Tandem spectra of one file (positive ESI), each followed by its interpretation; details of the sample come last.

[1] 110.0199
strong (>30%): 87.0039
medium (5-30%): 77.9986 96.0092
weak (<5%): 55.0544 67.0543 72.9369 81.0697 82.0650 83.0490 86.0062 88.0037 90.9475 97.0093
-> Not annotated. Retention time: 137 s.

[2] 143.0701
strong (>30%): 55.0545 [C4H7+ (loss of C3H4O3)] 83.0490 [C5H7O+ (loss of C2H4O2)] 97.0647 [C6H9O+ (loss of CH2O2)] 97.1010 120.0234 125.0232 125.0595 [C7H9O2+ (loss of H2O)] 143.0700 [C7H11O3+ precursor]
medium (5-30%): 71.0491 [C4H7O+ (loss of C3H4O2)] 79.0542 [C6H7+ (loss of CH2O2 + H2O)] 81.0698 [C6H9+ (loss of CH2O3)] 83.0854 98.0599 125.0958
-> Ion formula C7H11O3+; adduct and structure open. Estimated probability 0.99. Retention time: 180 s.

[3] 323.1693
strong (>30%): 155.0700 [C8H11O3+] 173.0806 [C8H13O4+]
medium (5-30%): 89.0596 [C4H9O2+] 91.0541 [C7H7+] 101.0597 [C5H9O2+] 111.0439 [C6H7O2+] 129.0544 [C6H9O3+] 133.0858 [C6H13O3+] 195.1224 [C8H19O5+] 217.1066 [C10H17O5+] 305.1608
weak (<5%): 83.0490 159.0651 174.0839
-> Best ion formula, uncertain: C14H27O8+. Another ion of the same compound would help confirm this. Estimated probability 0.62. Retention time: 181 s.

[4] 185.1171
strong (>30%): 69.0698 [C5H9+] 71.0491 [C4H7O+] 81.0698 [C6H9+] 93.0697 [C7H9+ (loss of C3H8O3)] 121.1010 [C9H13+ (loss of CH2O2 + H2O)] 139.1115 [C9H15O+ (loss of CH2O2)] 167.1064 [C10H15O2+ (loss of H2O)] 185.1169 [C10H17O3+ precursor]
medium (5-30%): 67.0542 [C5H7+] 79.0541 [C6H7+] 97.0647 [C6H9O+ (loss of C4H8O2)] 123.0802 [C8H11O+ (loss of C2H6O2)] 143.0701 [C7H11O3+ (loss of C3H6)] 153.0543
-> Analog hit: Allyl hexanoate | C=CCOC(=O)CCCCC | [M+H]+ | delta +27.9949 | +CO. Ion C10H17O3+, neutral C10H16O3. The formula is firmer than the structure. Retention time: 240 s.

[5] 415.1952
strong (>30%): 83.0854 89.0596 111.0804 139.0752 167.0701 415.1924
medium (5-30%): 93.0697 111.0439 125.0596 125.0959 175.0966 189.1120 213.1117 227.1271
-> No annotation. Retention time: 241 s.

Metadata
Source given for the study: built environment
MS platform: Q Exactive
Study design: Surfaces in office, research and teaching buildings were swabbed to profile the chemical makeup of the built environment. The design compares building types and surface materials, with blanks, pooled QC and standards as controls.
Sample metadata: surface location: stair_handrail; setting: research building; material: metal surface swab; method: C18 positive ESI Q Exactive Plus; extract: 50% ethanol
Title: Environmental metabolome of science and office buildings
